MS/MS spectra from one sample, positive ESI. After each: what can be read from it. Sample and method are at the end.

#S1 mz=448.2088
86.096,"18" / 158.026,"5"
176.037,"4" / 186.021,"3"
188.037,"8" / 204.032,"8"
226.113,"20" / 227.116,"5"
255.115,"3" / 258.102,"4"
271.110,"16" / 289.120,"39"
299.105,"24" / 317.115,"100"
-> No confident match or formula. Retention 1.6 min.

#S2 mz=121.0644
53.039,"4" [C4H5+] / 55.018,"1"
77.039,"1" / 84.015,"5"
91.054,"19" [C7H7+] / 93.020,"4"
93.070,"35" [C7H9+] / 95.049,"8" [C6H7O+]
99.020,"1" / 103.054,"27" [C8H7+]
105.045,"1" / 112.028,"1"
116.963,"1" / 121.065,"100" [C8H9O+ (precursor)]
-> Ion formula C8H9O+; adduct and structure open. Retention 1.5 min.

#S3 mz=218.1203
70.065,"6" [C4H8N+] / 74.060,"7" [C3H8NO+]
81.000,"91" [CH5O2S+] / 82.065,"7" [C5H8N+]
93.070,"23" [C7H9+] / 116.071,"24" [C5H10NO2+]
121.101,"13" [C9H13+] / 131.001,"13"
138.128,"53" [C9H16N+] / 149.012,"35"
159.076,"6" / 167.023,"8"
177.007,"24" / 218.121,"100" [C10H20NO2S+ (precursor)]
-> Ion C10H20NO2S+, likely [M+H]+ of C10H19NO2S; structure open. Class: Sulfonyls. Retention 1.5 min.
Candidates for C10H19NO2S [M+H]+, with the chance of each: 9-methylsulfonylnonanenitrile, CS(=O)(=O)CCCCCCCCC#N, p=0.46 | something else, p=0.54

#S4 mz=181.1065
57.034,"49" [C3H5O+] / 59.049,"55" [C3H7O+]
71.049,"64" [C4H7O+] / 75.044,"35" [C3H7O2+]
87.044,"9" [C4H7O2+] / 89.060,"100" [C4H9O2+]
93.055,"9" [C3H9O3+] / 107.070,"12" [C4H11O3+]
112.028,"5" / 131.070,"9" [C6H11O3+]
139.924,"12" / 140.041,"11"
163.018,"5" / 181.109,"6" [C7H17O5+ (precursor)]
-> Ion C7H17O5+, likely [M+H]+ of C7H16O5; structure open. Class: Glycerolipids. Retention 1.7 min.
Candidates for C7H16O5 [M+H]+, with the chance of each: 3-(2-hydroxy-3-methoxypropoxy)propane-1,2-diol, COCC(O)COCC(O)CO, p=0.16 | 3-[(2S)-3-hydroxy-2-methoxypropoxy]propane-1,2-diol, COC(CO)COCC(O)CO, p=0.12 | COCC(CO)OC(CO)CO (in silico), p=0.05 | 2-(2-hydroxy-3-methoxypropoxy)propane-1,3-diol, COCC(O)COC(CO)CO, p=0.04 | something else, p=0.63

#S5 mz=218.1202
62.990,"5" [CH3OS+] / 79.054,"6" [C6H7+]
81.000,"91" [CH5O2S+] / 82.065,"7" [C5H8N+]
93.070,"24" [C7H9+] / 95.085,"5" [C7H11+]
96.081,"6" [C6H10N+] / 121.101,"13" [C9H13+]
131.001,"7" / 138.128,"52" [C9H16N+]
149.012,"22" / 167.022,"5"
177.007,"17" / 218.121,"100" [C10H20NO2S+ (precursor)]
-> Ion C10H20NO2S+, likely [M+H]+ of C10H19NO2S; structure open. Retention 1.2 min.
Candidates for C10H19NO2S [M+H]+, with the chance of each: 9-methylsulfonylnonanenitrile, CS(=O)(=O)CCCCCCCCC#N, p=0.46 | something else, p=0.54

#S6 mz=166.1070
57.034,"34" [C3H5O+] / 75.044,"46" [C3H7O2+]
83.061,"3" / 84.960,"7"
87.044,"11" [C4H7O2+] / 93.054,"11" [C3H9O3+]
101.060,"8" [C5H9O2+] / 120.081,"17"
121.065,"4" / 123.044,"8"
125.954,"7" / 131.070,"31" [C6H11O3+]
149.012,"9" / 149.081,"100" [C6H13O4+]
-> Ion C6H16NO4+, likely [M+NH4]+ of C6H12O4; structure open. Retention 1.5 min.
Candidates for C6H12O4 [M+NH4]+, with the chance of each: Glycerol 1-propanoate, CCC(=O)OCC(O)CO, p=0.12 | 3-(oxiran-2-ylmethoxy)propane-1,2-diol, OCC(O)COCC1CO1, p=0.11 | 2-(2-hydroxyethyl)-1,3-dioxan-5-ol, OCCC1OCC(O)CO1, p=0.07 | [5-(hydroxymethyl)-1,4-dioxan-2-yl]methanol, OCC1COC(CO)CO1, p=0.05 | something else, p=0.65

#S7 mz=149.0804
57.034,"100" [C3H5O+] / 59.049,"9" [C3H7O+]
73.028,"2" [C3H5O2+] / 75.044,"73" [C3H7O2+]
83.049,"5" [C5H7O+] / 87.044,"34" [C4H7O2+]
93.055,"4" [C3H9O3+] / 101.060,"7" [C5H9O2+]
105.055,"1" [C4H9O3+] / 112.991,"1"
119.070,"4" [C5H11O3+] / 130.967,"1"
131.070,"22" [C6H11O3+] / 149.081,"16" [C6H13O4+ (precursor)]
-> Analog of Ethylene glycol diglycidyl ether (C(COCC1CO1)OCC1CO1); mass difference -26.0157, -C2H2. That gives C6H12O4 ([M+H]+). Probably C2H2 fewer; the site is not known. The scaffold is a hypothesis. Retention 1.7 min.

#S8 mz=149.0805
55.055,"2" [C4H7+] / 57.034,"100" [C3H5O+]
59.049,"14" [C3H7O+] / 73.028,"3" [C3H5O2+]
75.044,"63" [C3H7O2+] / 83.049,"8" [C5H7O+]
87.044,"41" [C4H7O2+] / 89.060,"1" [C4H9O2+]
93.055,"2" [C3H9O3+] / 101.060,"11" [C5H9O2+]
105.055,"1" [C4H9O3+] / 112.028,"1"
131.070,"29" [C6H11O3+] / 149.081,"19" [C6H13O4+ (precursor)]
-> Level 3: related to the [M+H]+ ion of Ethylene glycol diglycidyl ether, C(COCC1CO1)OCC1CO1, with -C2H2 (-26.0157 Da). That gives C6H12O4 ([M+H]+). Probably C2H2 fewer; the site is not known. The link is tentative. Retention 1.4 min.

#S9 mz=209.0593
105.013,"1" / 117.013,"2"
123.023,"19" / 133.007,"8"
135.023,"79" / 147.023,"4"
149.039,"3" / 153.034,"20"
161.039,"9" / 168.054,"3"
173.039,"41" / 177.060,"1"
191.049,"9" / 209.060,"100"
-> Formula only (level 4): ion C14H9O2+; adduct uncertain. Retention 1.4 min.

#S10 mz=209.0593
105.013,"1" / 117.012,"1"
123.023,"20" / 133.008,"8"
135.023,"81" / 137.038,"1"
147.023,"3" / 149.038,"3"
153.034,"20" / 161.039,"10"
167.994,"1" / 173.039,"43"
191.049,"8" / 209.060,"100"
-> Precursor ion composition C14H9O2+; no structure assigned. Retention 1.6 min.

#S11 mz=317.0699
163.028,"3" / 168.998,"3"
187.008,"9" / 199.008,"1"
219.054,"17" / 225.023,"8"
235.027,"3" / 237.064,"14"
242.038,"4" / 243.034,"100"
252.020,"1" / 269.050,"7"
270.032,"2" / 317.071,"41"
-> No confident match or formula. Retention 1.9 min.

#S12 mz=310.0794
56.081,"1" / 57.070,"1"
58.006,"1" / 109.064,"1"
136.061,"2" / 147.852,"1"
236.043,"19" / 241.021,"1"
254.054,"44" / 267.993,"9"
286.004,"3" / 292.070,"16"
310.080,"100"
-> No confident match or formula. Retention 1.8 min.

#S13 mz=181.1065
57.034,"43" [C3H5O+] / 59.049,"43" [C3H7O+]
71.049,"83" [C4H7O+] / 73.065,"3"
75.044,"27" [C3H7O2+] / 83.049,"5" [C5H7O+]
87.044,"10" [C4H7O2+] / 89.060,"100" [C4H9O2+]
93.055,"4" [C3H9O3+] / 107.070,"8" [C4H11O3+]
131.070,"9" [C6H11O3+] / 139.924,"4"
140.041,"5" / 163.097,"2"
-> Ion C7H17O5+, likely [M+H]+ of C7H16O5; structure open. Class: Glycerolipids. Retention 1.8 min.
Candidates for C7H16O5 [M+H]+, with the chance of each: 3-(2-hydroxy-3-methoxypropoxy)propane-1,2-diol, COCC(O)COCC(O)CO, p=0.16 | 3-[(2S)-3-hydroxy-2-methoxypropoxy]propane-1,2-diol, COC(CO)COCC(O)CO, p=0.12 | COCC(CO)OC(CO)CO (in silico), p=0.05 | 2-(2-hydroxy-3-methoxypropoxy)propane-1,3-diol, COCC(O)COC(CO)CO, p=0.04 | something else, p=0.63

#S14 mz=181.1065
57.034,"48" [C3H5O+] / 59.049,"44" [C3H7O+]
71.049,"91" [C4H7O+] / 73.065,"2"
75.044,"27" [C3H7O2+] / 83.049,"5" [C5H7O+]
85.065,"2" / 87.044,"9" [C4H7O2+]
89.060,"100" [C4H9O2+] / 93.055,"4" [C3H9O3+]
101.060,"4" / 107.070,"6" [C4H11O3+]
131.070,"10" [C6H11O3+] / 139.924,"6"
-> Ion formula C7H17O5+; adduct and structure open. Class: Glycerolipids. Retention 1.9 min.

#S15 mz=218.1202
79.054,"7" [C6H7+] / 81.000,"86" [CH5O2S+]
81.070,"6" [C6H9+] / 82.065,"7" [C5H8N+]
93.070,"23" [C7H9+] / 96.081,"5" [C6H10N+]
116.071,"9" [C5H10NO2+] / 121.101,"11" [C9H13+]
131.002,"5" / 138.128,"54" [C9H16N+]
149.012,"17" / 167.023,"4"
177.007,"12" / 218.121,"100" [C10H20NO2S+ (precursor)]
-> Ion C10H20NO2S+, likely [M+H]+ of C10H19NO2S; structure open. Retention 1.4 min.
Candidates for C10H19NO2S [M+H]+, with the chance of each: 9-methylsulfonylnonanenitrile, CS(=O)(=O)CCCCCCCCC#N, p=0.46 | something else, p=0.54

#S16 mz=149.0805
55.055,"1" [C4H7+] / 57.034,"100" [C3H5O+]
59.049,"13" [C3H7O+] / 75.044,"73" [C3H7O2+]
83.049,"5" [C5H7O+] / 87.044,"35" [C4H7O2+]
93.055,"4" [C3H9O3+] / 101.060,"10" [C5H9O2+]
111.047,"4" / 112.991,"2"
119.070,"3" [C5H11O3+] / 131.001,"3"
131.070,"24" [C6H11O3+] / 149.081,"17" [C6H13O4+ (precursor)]
-> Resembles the [M+H]+ spectrum of Ethylene glycol diglycidyl ether (C(COCC1CO1)OCC1CO1, m/z 175.0965); the precursor differs by -C2H2. That gives C6H12O4 ([M+H]+). Most simply C2H2 fewer, position undetermined. The formula is firmer than the structure. Retention 1.8 min.

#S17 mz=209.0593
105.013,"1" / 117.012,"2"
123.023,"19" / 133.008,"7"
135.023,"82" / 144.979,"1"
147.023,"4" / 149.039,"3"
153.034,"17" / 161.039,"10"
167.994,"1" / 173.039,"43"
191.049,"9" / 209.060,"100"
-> The ion is best explained as C14H9O2+. Retention 1.9 min.

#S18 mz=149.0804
57.034,"100" [C3H5O+] / 59.049,"10" [C3H7O+]
73.029,"1" [C3H5O2+] / 75.044,"65" [C3H7O2+]
83.049,"4" [C5H7O+] / 85.028,"1"
87.044,"38" [C4H7O2+] / 93.054,"3" [C3H9O3+]
101.060,"7" [C5H9O2+] / 105.055,"2" [C4H9O3+]
112.028,"1" / 131.070,"20" [C6H11O3+]
149.081,"13" [C6H13O4+ (precursor)]
-> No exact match. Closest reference: Ethylene glycol diglycidyl ether, C(COCC1CO1)OCC1CO1 ([M+H]+ 175.0965), shifted by -26.0157 (-C2H2). That gives C6H12O4 ([M+H]+). Suggests C2H2 fewer. Treat the relationship as a lead only. Retention 1.5 min.

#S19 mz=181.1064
57.034,"78" [C3H5O+] / 59.049,"58" [C3H7O+]
71.049,"86" [C4H7O+] / 75.044,"60" [C3H7O2+]
87.044,"16" [C4H7O2+] / 89.060,"100" [C4H9O2+]
107.070,"11" [C4H11O3+] / 112.028,"21"
121.101,"12" / 131.070,"13" [C6H11O3+]
136.076,"13" / 140.041,"92"
149.047,"31" / 160.065,"10"
-> Ion C7H17O5+, likely [M+H]+ of C7H16O5; structure open. Retention 1.2 min.
Candidates for C7H16O5 [M+H]+, with the chance of each: 3-(2-hydroxy-3-methoxypropoxy)propane-1,2-diol, COCC(O)COCC(O)CO, p=0.12 | 3-[(2S)-3-hydroxy-2-methoxypropoxy]propane-1,2-diol, COC(CO)COCC(O)CO, p=0.08 | COCC(CO)OC(CO)CO (in silico), p=0.03 | something else, p=0.77

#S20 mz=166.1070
57.034,"16" [C3H5O+] / 59.049,"1"
75.044,"21" [C3H7O2+] / 83.049,"1"
84.960,"1" / 87.044,"9" [C4H7O2+]
93.055,"1" / 101.060,"5" [C5H9O2+]
120.081,"5" / 123.044,"5"
131.070,"30" [C6H11O3+] / 149.012,"1"
149.081,"100" [C6H13O4+] / 166.107,"3" [C6H16NO4+ (precursor)]
-> Ion formula C6H16NO4+; adduct and structure open. Retention 1.4 min.

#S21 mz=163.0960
57.034,"65" [C3H5O+] / 59.049,"26" [C3H7O+]
71.049,"80" [C4H7O+] / 73.065,"7" [C4H9O+]
75.044,"50" [C3H7O2+] / 83.049,"6" [C5H7O+]
85.065,"5" / 87.044,"21" [C4H7O2+]
89.060,"100" [C4H9O2+] / 105.033,"34"
121.958,"24" / 131.070,"36" [C6H11O3+]
145.007,"4" / 163.097,"14" [C7H15O4+ (precursor)]
-> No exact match. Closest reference: Ethylene glycol diglycidyl ether, C(COCC1CO1)OCC1CO1 ([M+H]+ 175.0965), shifted by -12.0000 (-C). So [M+H]+ of C7H14O4. The formula is firmer than the structure. Retention 1.8 min.

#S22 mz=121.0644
53.039,"4" [C4H5+] / 55.018,"1"
77.038,"1" / 91.054,"19" [C7H7+]
93.020,"1" / 93.070,"35" [C7H9+]
95.049,"7" [C6H7O+] / 103.054,"25" [C8H7+]
105.044,"1" / 121.065,"100" [C8H9O+ (precursor)]
-> Ion formula C8H9O+; adduct and structure open. Retention 1.6 min.

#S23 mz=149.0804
57.034,"100" [C3H5O+] / 59.049,"12" [C3H7O+]
73.028,"1" [C3H5O2+] / 75.044,"66" [C3H7O2+]
83.049,"5" [C5H7O+] / 87.044,"33" [C4H7O2+]
89.060,"1" [C4H9O2+] / 93.055,"4" [C3H9O3+]
101.060,"8" [C5H9O2+] / 105.054,"1" [C4H9O3+]
112.991,"1" / 119.070,"1" [C5H11O3+]
131.070,"23" [C6H11O3+] / 149.081,"15" [C6H13O4+ (precursor)]
-> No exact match. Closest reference: Ethylene glycol diglycidyl ether, C(COCC1CO1)OCC1CO1 ([M+H]+ 175.0965), shifted by -26.0157 (-C2H2). That gives C6H12O4 ([M+H]+). Probably C2H2 fewer; the site is not known. The formula is firmer than the structure. Retention 1.6 min.

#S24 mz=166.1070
57.034,"17" [C3H5O+] / 59.049,"2"
75.044,"24" [C3H7O2+] / 83.049,"4"
87.044,"10" [C4H7O2+] / 93.055,"3"
101.060,"5" [C5H9O2+] / 131.002,"3"
131.070,"33" [C6H11O3+] / 146.974,"4"
147.976,"1" / 149.012,"4"
149.081,"100" [C6H13O4+] / 166.108,"5" [C6H16NO4+ (precursor)]
-> Ion formula C6H16NO4+; adduct and structure open. Retention 1.2 min.

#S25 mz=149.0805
57.034,"100" [C3H5O+] / 59.049,"12" [C3H7O+]
73.028,"3" [C3H5O2+] / 75.044,"71" [C3H7O2+]
83.049,"5" [C5H7O+] / 87.044,"37" [C4H7O2+]
93.055,"3" [C3H9O3+] / 95.034,"3"
101.060,"7" [C5H9O2+] / 111.047,"9"
112.046,"4" / 131.002,"3"
131.070,"24" [C6H11O3+] / 149.081,"18" [C6H13O4+ (precursor)]
-> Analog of Ethylene glycol diglycidyl ether (C(COCC1CO1)OCC1CO1); mass difference -26.0157, -C2H2. That gives C6H12O4 ([M+H]+). Treat the relationship as a lead only. Retention 1.9 min.

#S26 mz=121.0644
53.039,"3" [C4H5+] / 55.018,"1"
77.038,"1" / 84.015,"1"
91.054,"19" [C7H7+] / 93.020,"1"
93.070,"34" [C7H9+] / 95.049,"7" [C6H7O+]
103.054,"27" [C8H7+] / 105.045,"1"
121.065,"100" [C8H9O+ (precursor)]
-> Ion formula C8H9O+; adduct and structure open. Retention 1.7 min.

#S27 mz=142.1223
55.055,"3" [C4H7+] / 70.065,"7" [C4H8N+]
71.049,"10" [C4H7O+] / 72.081,"11" [C4H10N+]
84.081,"2" [C5H10N+] / 88.076,"7" [C4H10NO+]
97.065,"2" [C6H9O+] / 100.024,"5"
100.076,"19" [C5H10NO+] / 113.963,"2"
118.967,"8" / 120.024,"9"
123.954,"2" / 142.123,"100" [C8H16NO+ (precursor)]
-> Ion formula C8H16NO+; adduct and structure open. Retention 1.8 min.

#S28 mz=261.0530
86.096,"58" / 88.039,"37" [C3H6NO2+]
122.027,"6" [C3H8NO2S+] / 132.011,"7" [C4H6NO2S+]
148.060,"12" [C5H10NO4+] / 149.012,"9"
151.032,"8" [C7H7N2S+] / 174.022,"27" [C6H8NO3S+]
186.986,"7" / 197.038,"19" [C8H9N2O2S+]
215.049,"9" [C8H11N2O3S+] / 219.054,"7"
243.043,"100" [C9H11N2O4S+] / 261.054,"50" [C9H13N2O5S+ (precursor)]
-> Ion formula probably C9H13N2O5S+. Retention 1.8 min.

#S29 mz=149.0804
55.055,"2" [C4H7+] / 57.034,"100" [C3H5O+]
59.049,"16" [C3H7O+] / 73.028,"1" [C3H5O2+]
75.044,"65" [C3H7O2+] / 83.049,"8" [C5H7O+]
87.044,"46" [C4H7O2+] / 89.060,"2" [C4H9O2+]
101.060,"11" [C5H9O2+] / 112.028,"2"
112.991,"1" / 131.001,"2"
131.070,"36" [C6H11O3+] / 149.081,"26" [C6H13O4+ (precursor)]
-> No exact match. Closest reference: Ethylene glycol diglycidyl ether, C(COCC1CO1)OCC1CO1 ([M+H]+ 175.0965), shifted by -26.0157 (-C2H2). Formula C6H12O4, [M+H]+. Likely change: C2H2 fewer. Treat the relationship as a lead only. Possibly an in-source product of S24. Retention 1.2 min.

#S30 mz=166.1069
57.034,"23" [C3H5O+] / 59.049,"1"
75.044,"31" [C3H7O2+] / 83.049,"2"
87.044,"12" [C4H7O2+] / 93.055,"4" [C3H9O3+]
101.060,"5" [C5H9O2+] / 120.081,"4"
123.044,"3" / 131.002,"2"
131.070,"31" [C6H11O3+] / 149.012,"4"
149.081,"100" [C6H13O4+] / 166.108,"4" [C6H16NO4+ (precursor)]
-> Ion formula C6H16NO4+; adduct and structure open. Retention 1.3 min.

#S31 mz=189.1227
72.081,"43" [C4H10N+] / 112.028,"6"
113.964,"13" / 116.963,"13"
118.086,"100" [C5H12NO2+] / 134.974,"8"
143.118,"29" [C7H15N2O+] / 146.974,"20"
164.984,"74" / 165.987,"14"
168.054,"30" / 169.989,"6"
171.063,"7" / 189.124,"9" [C8H17N2O3+ (precursor)]
-> Ion C8H17N2O3+, likely [M+H]+ of C8H16N2O3; structure open. Retention 1.2 min.

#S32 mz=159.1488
71.049,"4" / 72.081,"32" [C4H10N+]
88.075,"1" / 89.107,"1"
100.076,"7" [C5H10NO+] / 111.009,"2"
113.964,"1" / 118.017,"2"
127.022,"3" / 142.123,"100" [C8H16NO+]
159.149,"30" [C8H19N2O+ (precursor)]
-> Ion C8H19N2O+, likely [M+H]+ of C8H18N2O; structure open. Class: Carboximidic acids and derivatives. Retention 1.8 min.
Candidates for C8H18N2O [M+H]+, with the chance of each: CCC=C(O)NCCCCN (in silico), p=0.12 | something else, p=0.88

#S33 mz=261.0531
86.096,"27" / 88.039,"32" [C3H6NO2+]
132.011,"6" [C4H6NO2S+] / 148.060,"7" [C5H10NO4+]
149.012,"7" / 151.033,"7" [C7H7N2S+]
157.061,"4" [C6H9N2O3+] / 174.022,"20" [C6H8NO3S+]
186.985,"5" / 197.038,"20" [C8H9N2O2S+]
215.048,"8" [C8H11N2O3S+] / 223.049,"6"
243.043,"100" [C9H11N2O4S+] / 261.054,"50" [C9H13N2O5S+ (precursor)]
-> Ion formula probably C9H13N2O5S+. Retention 1.7 min.

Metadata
Species: Panthera leo
Instrument: Q Exactive
Material: feces
Method: LC-MS/MS, Q Exactive, DDA
Extract: 50% methanol
Data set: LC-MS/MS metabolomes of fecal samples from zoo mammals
Tags: Feces
MassIVE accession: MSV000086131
